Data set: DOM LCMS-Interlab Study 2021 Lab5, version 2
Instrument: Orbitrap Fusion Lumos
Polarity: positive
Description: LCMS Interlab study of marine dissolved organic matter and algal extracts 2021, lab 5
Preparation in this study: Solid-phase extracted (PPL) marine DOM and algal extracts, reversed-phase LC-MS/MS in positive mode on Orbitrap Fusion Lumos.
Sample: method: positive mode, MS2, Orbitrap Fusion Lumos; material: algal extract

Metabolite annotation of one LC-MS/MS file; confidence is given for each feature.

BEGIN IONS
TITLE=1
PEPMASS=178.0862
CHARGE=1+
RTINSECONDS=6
55.9343 24
56.9347 11
60.0442 28 C2H6NO+
91.0539 100 C7H7+
113.9633 12
115.9749 14
131.9739 12
150.0910 18 C9H12NO+
160.0754 19 C10H10NO+
178.0860 86 C10H12NO2+ (precursor)
END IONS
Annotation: Ion formula C10H12NO2+; adduct and structure open. Estimated probability 0.99.

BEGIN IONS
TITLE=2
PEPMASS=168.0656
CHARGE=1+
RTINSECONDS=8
84.9594 34
94.0648 28 C6H8N+
96.0441 22 C5H6NO+
98.0597 33 C5H8NO+
108.0805 24
122.0599 23 C7H8NO+
126.0547 100 C6H8NO2+
140.0704 21 C7H10NO2+
150.0547 30 C8H8NO2+
168.0653 64 C8H10NO3+ (precursor)
END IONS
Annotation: Ion formula C8H10NO3+; adduct and structure open. Estimated probability 1.00.

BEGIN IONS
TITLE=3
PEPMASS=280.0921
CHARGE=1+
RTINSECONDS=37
86.0961 16 C5H12N+
104.1067 59 C5H14NO+ choline
221.0183 100 C5H11NaO6P+ from *CCOP(=O)([O-])OCC(O)CO
280.0924 36 C8H20NNaO6P+ (precursor)
END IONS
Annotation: C8H20NO6P, seen as [M+Na]+; assigned to Glycero-3-phosphocholine, C[N+](C)(C)CCOP(=O)([O-])OCC(O)CO. Likely class: Glycerophospholipids. Estimated probability 0.98.
Possible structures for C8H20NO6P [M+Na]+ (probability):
- 98% Glycero-3-phosphocholine, C[N+](C)(C)CCOP(=O)([O-])OCC(O)CO
- 2% something else

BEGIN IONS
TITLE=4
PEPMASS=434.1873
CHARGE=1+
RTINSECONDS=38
73.0282 7 C3H5O2+
75.0438 21 C3H7O2+
85.0282 50 C4H5O2+
91.0387 61 C3H7O3+
93.0544 83 C3H9O3+
97.0281 27 C5H5O2+
127.0388 41 C6H7O3+
145.0494 72 C6H9O4+
163.0600 100 C6H11O5+
255.1073 39 C9H19O8+
END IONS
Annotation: C15H32NO13+; most likely C15H28O13 as [M+NH4]+. No structure assigned. Likely class: Glycerolipids. Estimated probability 0.99.
Possible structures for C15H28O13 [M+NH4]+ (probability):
- 9% OCC(O)COC1OC(COC2OC(CO)C(O)C(O)C2O)C(O)C(O)C1O
- 5% OCC1OC(OCC(O)COC2OC(CO)C(O)C(O)C2O)C(O)C(O)C1O
- 4% 2-(D-glucopyranosyloxy)-3-hydroxypropyl D-galactopyranoside, OCC(COC1OC(CO)C(O)C(O)C1O)OC1OC(CO)C(O)C(O)C1O
- 82% something else

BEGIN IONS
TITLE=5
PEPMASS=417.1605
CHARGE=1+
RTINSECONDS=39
73.0281 17 C3H5O2+
75.0437 31 C3H7O2+
85.0281 78 C4H5O2+
91.0387 100 C3H7O3+
93.0543 91 C3H9O3+
97.0281 38 C5H5O2+
127.0387 50 C6H7O3+
145.0493 75 C6H9O4+
163.0599 87 C6H11O5+
375.9889 16
END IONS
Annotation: C15H29O13+; most likely C15H28O13 as [M+H]+. No structure assigned. Likely class: Glycerolipids. Estimated probability 0.97.

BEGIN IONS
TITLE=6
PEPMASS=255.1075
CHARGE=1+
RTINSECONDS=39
57.0333 47 C3H5O+
61.0282 78 C2H5O2+
73.0281 35 C3H5O2+
75.0438 35 C3H7O2+
85.0281 97 C4H5O2+
91.0387 100 C3H7O3+
93.0543 52 C3H9O3+
97.0281 42 C5H5O2+
127.0387 25 C6H7O3+
145.0492 26 C6H9O4+
END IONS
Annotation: Ion formula C9H19O8+; adduct and structure open. Likely class: Glycerolipids. Estimated probability 1.00.

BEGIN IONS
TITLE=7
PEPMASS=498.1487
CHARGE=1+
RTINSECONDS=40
75.0439 29 C3H7O2+
85.0282 5 C4H5O2+
93.0545 100 C3H9O3+
127.0388 10 C6H7O3+
138.0548 5
191.0006 31 C6H7O5S+
209.0112 10 C6H9O6S+
265.0373 16 C9H13O7S+
319.0689 43 C9H19O10S+
336.0953 6 C9H22NO10S+
END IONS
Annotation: C15H32NO15S+; most likely C15H28O15S as [M+NH4]+. No structure assigned. Likely class: Glycerolipids. Estimated probability 0.92.

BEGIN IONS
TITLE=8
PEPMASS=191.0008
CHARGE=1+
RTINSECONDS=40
53.0385 6 C4H5+
69.0333 4
81.0332 14 C5H5O+
82.0411 4
95.0125 3
99.0438 10 C5H7O2+
109.0283 16 C6H5O2+
110.0361 100 C6H6O2+•
191.0009 6 C6H7O5S+ (precursor)
END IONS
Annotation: Ion formula C6H7O5S+; adduct and structure open. Estimated probability 0.98.

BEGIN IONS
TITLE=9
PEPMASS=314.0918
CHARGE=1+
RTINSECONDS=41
97.0282 44 C5H5O2+
136.0617 100 C5H6N5+ protonated adenine
164.0566 6 C6H6N5O+
178.0721 3 C7H8N5O+
296.0809 4
314.0915 10 C11H16N5O4S+ (precursor)
END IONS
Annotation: 5'-Deoxy-5'-(methylsulfinyl)adenosine, C11H15N5O4S, [M+H]+, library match (level 2). SMILES C1(O)C(CS(C)=O)OC(n2cnc3c(N)ncnc32)C1O. Belongs to Nucleosides, nucleotides, and analogues / 5'-deoxyribonucleosides.

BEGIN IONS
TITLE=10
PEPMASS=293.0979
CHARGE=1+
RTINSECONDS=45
74.0598 5 C3H8NO+
86.0597 9 C4H8NO+
88.0390 8 C3H6NO2+
102.0547 4 C4H8NO2+
114.0547 11 C5H8NO2+
132.0653 74 C5H10NO3+
160.0603 100 C6H10NO4+ from *CCN(CC(=O)O)CC(=O)O
293.0978 9 C10H17N2O8+ (precursor)
END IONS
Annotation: [M+H]+, C10H16N2O8, OC(=O)CN(CCN(CC(=O)O)CC(=O)O)CC(=O)O, EDTA [level 2]. Class: Organic acids and derivatives > Carboxylic acids and derivatives.

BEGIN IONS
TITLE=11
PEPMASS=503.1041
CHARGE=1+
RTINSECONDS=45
115.0363 29 C3H8NaO3+
185.0418 4
203.0523 11
212.9825 4
230.9930 11 C6H8NaO6S+
249.0036 9 C6H10NaO7S+
277.0891 100 C9H18NaO8+
341.0508 58 C9H18NaO10S+
503.1031 73 C15H28NaO15S+ (precursor)
END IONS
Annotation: C15H28NaO15S+; most likely C15H28O15S as [M+Na]+. No structure assigned. Likely class: Glycerolipids. Estimated probability 0.96.

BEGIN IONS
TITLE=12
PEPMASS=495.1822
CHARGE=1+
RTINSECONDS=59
126.0548 99 C6H8NO2+
138.0548 45 C7H8NO2+
168.0653 100 C8H10NO3+
186.0759 25 C8H12NO4+
204.0864 48 C8H14NO5+
214.0707 28 C9H12NO5+
256.0811 73 C11H14NO6+
274.0917 81 C11H16NO7+
292.1022 23 C11H18NO8+
477.1704 22 C19H29N2O12+
END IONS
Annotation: Ion formula C19H31N2O13+; adduct and structure open. Likely class: Organooxygen compounds. Estimated probability 0.99.

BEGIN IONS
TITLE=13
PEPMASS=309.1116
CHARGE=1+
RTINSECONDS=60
74.0233 34 C2H4NO2+
75.0260 22 C3H7S+
84.0441 24 C4H6NO+
88.0390 100 C3H6NO2+
116.0702 20 C5H10NO2+
166.0530 67 C5H12NO3S+
180.0686 82 C6H14NO3S+
182.0810 18 C9H12NO3+
245.1134 23 C10H17N2O5+
309.1113 22 C11H21N2O6S+ (precursor)
END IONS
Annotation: Ion formula C11H21N2O6S+; adduct and structure open. Likely class: Carboxylic acids and derivatives. Estimated probability 0.99.

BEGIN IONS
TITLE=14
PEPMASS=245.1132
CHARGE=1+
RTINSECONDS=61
70.0649 45 C4H8N+
84.0441 27 C4H6NO+
116.0704 100 C5H10NO2+
130.0497 8 C5H8NO3+
199.1076 3
228.0863 29 C10H14NO5+
245.1131 8 C10H17N2O5+ (precursor)
END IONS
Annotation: Ion formula C10H17N2O5+; adduct and structure open. Likely class: Carboxylic acids and derivatives. Estimated probability 1.00.

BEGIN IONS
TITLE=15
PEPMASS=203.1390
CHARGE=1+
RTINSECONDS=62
70.0647 4
84.0804 100 C5H10N+
126.0909 88 C7H12NO+
143.1174 4 C7H15N2O+
144.1015 4
203.1387 15 C9H19N2O3+ (precursor)
END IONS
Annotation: Ion formula C9H19N2O3+; adduct and structure open. Estimated probability 1.00.

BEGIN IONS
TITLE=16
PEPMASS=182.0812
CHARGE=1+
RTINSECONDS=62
91.0541 33 C7H7+
95.0489 14 C6H7O+
119.0490 40 C8H7O+
123.0439 51 C7H7O2+
136.0757 100 C8H10NO+
147.0440 16 C9H7O2+
165.0545 28 C9H9O3+
182.0810 6 C9H12NO3+ (precursor)
END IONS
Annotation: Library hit: Tyrosine; C9H11NO3; [M+H]+; NC(Cc1ccc(O)cc1)C(=O)O. Belongs to Organic acids and derivatives > Carboxylic acids and derivatives. Possibly an in-source product of 13.

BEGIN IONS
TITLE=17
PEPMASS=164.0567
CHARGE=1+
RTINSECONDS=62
92.0241 3 C4H2N3+
94.0398 2 C4H4N3+
96.0554 5 C4H6N3+
110.0348 2 C4H4N3O+
119.0351 5 C5H3N4+
121.0507 19 C5H5N4+
136.0757 2
137.0457 34 C5H5N4O+
146.0963 2
164.0567 100 C6H6N5O+ (precursor)
END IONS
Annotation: C6H5N5O, seen as [M+H]+. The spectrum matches Pterin, Nc1nc(=O)c2nccnc2[nH]1 (MSI level 2). Class: Pteridines and derivatives.

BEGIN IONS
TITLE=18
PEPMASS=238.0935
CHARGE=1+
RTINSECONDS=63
108.0805 9 C7H10N+
165.0769 11 C7H9N4O+
176.0565 13 C7H6N5O+
178.0722 64 C7H8N5O+
190.0723 18 C8H8N5O+
192.0879 22 C8H10N5O+
202.0723 15 C9H8N5O+
220.0829 88 C9H10N5O2+
220.1332 7
238.0935 100 C9H12N5O3+ (precursor)
END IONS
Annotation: C9H12N5O3+; most likely C9H11N5O3 as [M+H]+. No structure assigned. Likely class: Pteridines and derivatives. Estimated probability 0.96.
Possible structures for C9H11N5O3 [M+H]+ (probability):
- 25% Biopterin, CC(O)C(O)c1cnc2[nH]c(=N)nc(O)c2n1
- 6% 2-amino-6-(2,3-dihydroxypropyl)-3H-pteridin-4-one, Nc1nc2ncc(CC(O)CO)nc2c(=O)[nH]1 (in silico)
- 69% something else

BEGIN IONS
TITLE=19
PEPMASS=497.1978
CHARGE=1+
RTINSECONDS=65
98.0599 4 C5H8NO+
126.0549 40 C6H8NO2+
138.0549 90 C7H8NO2+
144.0655 13 C6H10NO3+
168.0655 37 C8H10NO3+
186.0760 40 C8H12NO4+
204.0866 100 C8H14NO5+ HexNAc oxonium
222.0971 9
276.1078 14 C11H18NO7+ from *C1C(CO)OC(O)C(NC(C)=O)C1OC(C)C(=O)O
479.1867 4
END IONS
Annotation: Putatively (NAG)(NAM)-None (C19H32N2O13, [M+H]+): CC(=O)NC1C(OC2C(CO)OC(O)C(NC(C)=O)C2OC(C)C(=O)O)OC(CO)C(O)C1O. Class: Organic oxygen compounds / Organooxygen compounds.

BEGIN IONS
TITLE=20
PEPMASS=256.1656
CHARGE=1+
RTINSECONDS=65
72.0805 16 C4H10N+
85.0757 19 C4H9N2+
126.0547 6 C6H8NO2+
140.0703 25 C7H10NO2+
154.0859 5 C8H12NO2+
156.1494 14 C8H18N3+
197.0742 6
211.1439 6 C11H19N2O2+
239.1387 12 C12H19N2O3+
256.1655 100 C12H22N3O3+ (precursor)
END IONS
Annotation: Best ion formula, uncertain: C12H22N3O3+. Estimated probability 0.79.

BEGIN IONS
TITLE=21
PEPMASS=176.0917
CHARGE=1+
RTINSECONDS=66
56.0493 20 C3H6N+
84.0441 100 C4H6NO+
97.0073 6
106.9917 5
116.0703 33 C5H10NO2+
125.0023 11
144.0653 19 C6H10NO3+
148.0755 7
159.0650 5 C7H11O4+
176.0914 6 C7H14NO4+ (precursor)
END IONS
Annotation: Ion formula C7H14NO4+; adduct and structure open. Likely class: Carboxylic acids and derivatives. Estimated probability 1.00.

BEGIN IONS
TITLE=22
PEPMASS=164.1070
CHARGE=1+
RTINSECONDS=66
91.0540 3 C7H7+
107.0727 9 C7H9N+•
118.0649 5 C8H8N+
119.9751 3
120.0806 4 C8H10N+
121.0884 11 C8H11N+•
131.0728 5 C9H9N+•
136.0755 7 C8H10NO+
146.0963 20 C10H12N+
164.1069 100 C10H14NO+ (precursor)
END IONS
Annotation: C10H14NO+; most likely C10H13NO as [M+H]+. No structure assigned. Estimated probability 0.79.

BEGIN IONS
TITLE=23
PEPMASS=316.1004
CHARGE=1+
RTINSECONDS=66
70.0648 3
97.0280 1
113.0206 2 C3H6NaO3+
148.0366 1 C6H7NNaO2+
173.0918 3
208.0577 5 C8H11NNaO4+
226.0683 22 C8H13NNaO5+
244.0788 20 C8H15NNaO6+
298.0894 3 C11H17NNaO7+
316.1000 100 C11H19NNaO8+ (precursor)
END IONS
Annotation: Putatively N-Acetylmuramic Acid (C11H19NO8, [M+Na]+): CC(=O)NC1C(O)OC(CO)C(O)C1OC(C)C(=O)O. Compound class: Organic oxygen compounds > Organooxygen compounds.

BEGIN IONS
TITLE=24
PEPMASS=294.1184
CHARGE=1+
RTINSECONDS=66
84.0441 12 C4H6NO+
96.0441 5 C5H6NO+
98.0598 7 C5H8NO+
109.0282 3 C6H5O2+
126.0547 31 C6H8NO2+
138.0548 100 C7H8NO2+
144.0653 25 C6H10NO3+
168.0653 19 C8H10NO3+
186.0759 16 C8H12NO4+
276.1074 7 C11H18NO7+
END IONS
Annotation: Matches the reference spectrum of N-Acetylmuramic Acid. Formula C11H19NO8, ion [M+H]+, structure CC(=O)NC1C(O)OC(CO)C(O)C1OC(C)C(=O)O. Belongs to Organic oxygen compounds > Organooxygen compounds.

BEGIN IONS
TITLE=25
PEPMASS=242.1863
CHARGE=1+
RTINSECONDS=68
60.0444 1 C2H6NO+
70.0649 1
72.0442 2 C3H6NO+
72.0806 7 C4H10N+
85.0759 10 C4H9N2+
111.0915 1 C6H11N2+
114.0912 15 C6H12NO+
129.1021 17 C6H13N2O+
198.1600 18 C10H20N3O+
242.1861 100 C12H24N3O2+ (precursor)
END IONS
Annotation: Level 4: C12H24N3O2+.

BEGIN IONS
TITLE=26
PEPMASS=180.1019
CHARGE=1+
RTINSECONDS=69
105.0332 8 C7H5O+
120.0806 10 C8H10N+
134.0599 5 C8H8NO+
134.0963 10 C9H12N+
135.1041 5 C9H13N+•
137.0830 5 C8H11NO+•
152.0703 6 C8H10NO2+
162.0549 5
162.0912 14 C10H12NO+
180.1017 100 C10H14NO2+ (precursor)
END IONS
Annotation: C10H14NO2+; most likely C10H13NO2 as [M+H]+. No structure assigned. Estimated probability 0.91.

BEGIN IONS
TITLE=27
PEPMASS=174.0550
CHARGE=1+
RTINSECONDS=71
86.0598 3
95.0853 2
114.0548 4
128.0492 2 C9H6N+
130.0650 13 C9H8N+
132.0807 2
146.0599 18 C9H8NO+
146.0963 2
156.1384 1
174.0549 100 C10H8NO2+ (precursor)
END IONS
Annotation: Ion formula C10H8NO2+; adduct and structure open. Estimated probability 1.00.

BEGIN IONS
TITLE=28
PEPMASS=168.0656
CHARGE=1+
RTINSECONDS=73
67.0540 19 C5H7+
84.9594 12
94.0648 16 C6H8N+
98.0598 14 C5H8NO+
122.0598 20 C7H8NO+
126.0548 33 C6H8NO2+
140.0704 100 C7H10NO2+
150.0548 18 C8H8NO2+
150.0912 24
168.0654 83 C8H10NO3+ (precursor)
END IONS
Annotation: Ion formula C8H10NO3+; adduct and structure open. Estimated probability 1.00.

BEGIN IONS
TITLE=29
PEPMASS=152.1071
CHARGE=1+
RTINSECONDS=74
79.0540 17 C6H7+
82.0648 6 C5H8N+
94.0649 6 C6H8N+
106.0649 22 C7H8N+
110.0599 21 C6H8NO+
123.0677 21 C7H9NO+•
124.0756 81 C7H10NO+
134.0599 9
134.0963 100 C9H12N+
152.1069 83 C9H14NO+ (precursor)
END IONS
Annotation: C9H14NO+; most likely C9H13NO as [M+H]+. No structure assigned. Estimated probability 0.91.

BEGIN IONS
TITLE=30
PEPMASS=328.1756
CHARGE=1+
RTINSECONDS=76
75.0438 18 C3H7O2+
146.0963 37 C10H12N+
164.1069 47 C10H14NO+
182.1174 100 C10H16NO2+
328.1757 4 C16H26NO6+ (precursor)
END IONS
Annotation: Ion formula C16H26NO6+; adduct and structure open. Estimated probability 0.97.

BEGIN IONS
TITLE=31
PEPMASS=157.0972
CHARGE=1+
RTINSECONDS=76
70.0649 52 C4H8N+
97.0758 4 C5H9N2+
115.0865 100 C5H11N2O+
139.0865 3
157.0972 5 C7H13N2O2+ (precursor)
END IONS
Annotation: C7H13N2O2+; most likely C7H12N2O2 as [M+H]+. No structure assigned. Estimated probability 0.84.
Possible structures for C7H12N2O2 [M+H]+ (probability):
- 33% CC(=O)NC1CCCNC1=O
- 67% something else

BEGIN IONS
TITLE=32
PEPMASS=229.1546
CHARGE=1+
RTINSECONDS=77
67.0540 1 C5H7+
85.0645 4 C5H9O+
99.0914 30 C5H11N2+
101.1071 2 C5H13N2+
183.1489 33 C10H19N2O+
229.1544 100 C11H21N2O3+ (precursor)
END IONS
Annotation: C11H21N2O3+; most likely C11H20N2O3 as [M+H]+. No structure assigned. Estimated probability 0.94.

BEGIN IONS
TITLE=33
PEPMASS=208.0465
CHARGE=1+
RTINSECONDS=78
84.9594 6
120.0191 6
122.0347 5 C5H4N3O+
135.0300 6 C5H3N4O+
137.0457 6 C5H5N4O+
162.0409 20 C6H4N5O+
164.0565 27 C6H6N5O+
180.0514 80 C6H6N5O2+
190.1225 5
208.0463 100 C7H6N5O3+ (precursor)
END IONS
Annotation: Level 3: C7H5N5O3 | [M+H]+ | Pterin-6-carboxylic acid or isomer | Nc1nc(=O)c2nc(C(=O)O)cnc2[nH]1. (Organoheterocyclic compounds > Pteridines and derivatives)

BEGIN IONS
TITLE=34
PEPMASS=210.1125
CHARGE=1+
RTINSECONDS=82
94.0649 11 C6H8N+
136.0757 11 C8H10NO+
138.0490 10
146.0962 12 C10H12N+
150.0910 14 C9H12NO+
150.1275 16
164.1068 38 C10H14NO+
192.1016 100 C11H14NO2+
192.1380 25
210.1122 97 C11H16NO3+ (precursor)
END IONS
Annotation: Ion formula C11H16NO3+; adduct and structure open. Estimated probability 0.99.

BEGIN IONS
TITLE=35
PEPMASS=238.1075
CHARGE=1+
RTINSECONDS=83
85.0282 19 C4H5O2+
108.0806 63 C7H10N+
124.0757 8 C7H10NO+
136.0757 5 C8H10NO+
164.1073 4 C10H14NO+
178.0860 6 C10H12NO2+
192.1019 29 C11H14NO2+
220.0967 38 C12H14NO3+
220.1333 12
238.1073 100 C12H16NO4+ (precursor)
END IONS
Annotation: Ion formula C12H16NO4+; adduct and structure open. Estimated probability 0.99.

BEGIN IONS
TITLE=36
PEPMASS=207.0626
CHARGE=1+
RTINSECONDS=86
107.0351 8 C4H3N4+
119.0854 6
134.0460 10 C5H4N5+
135.0300 7 C5H3N4O+
161.0959 5
162.0409 8 C6H4N5O+
180.0515 100 C6H6N5O2+
181.0355 14
189.0908 5
207.0625 98 C7H7N6O2+ (precursor)
END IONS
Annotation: C7H7N6O2+; most likely C7H6N6O2 as [M+H]+. No structure assigned. Likely class: Pteridines and derivatives. Estimated probability 0.99.
Possible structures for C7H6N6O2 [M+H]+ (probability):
- 8% 2-amino-4-oxo-3H-pteridine-7-carboxamide, NC(=O)c1cnc2c(=O)[nH]c(N)nc2n1
- 8% NC(=O)c1cnc2[nH]c(N)nc(=O)c2n1 (in silico)
- 84% something else

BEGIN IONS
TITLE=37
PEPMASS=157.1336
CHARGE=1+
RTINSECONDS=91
53.9389 12
55.0541 4 C4H7+
88.9521 4
97.0645 4 C6H9O+
98.0961 6 C6H12N+
112.9760 9
115.9639 4
139.1228 21 C8H15N2+
142.0776 6
157.1335 100 C8H17N2O+ (precursor)
END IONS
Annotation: C8H17N2O+; most likely C8H16N2O as [M+H]+. No structure assigned. Estimated probability 0.90.

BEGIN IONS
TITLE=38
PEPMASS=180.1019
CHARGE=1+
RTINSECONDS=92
91.0540 33 C7H7+
112.9666 17
119.0490 47 C8H7O+
122.0598 23 C7H8NO+
124.0755 14 C7H10NO+
126.0547 14 C6H8NO2+
136.0756 100 C8H10NO+
154.0499 24
164.0705 58 C9H10NO2+
164.1068 15
END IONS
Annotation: Ion formula C10H14NO2+; adduct and structure open. Estimated probability 0.99.
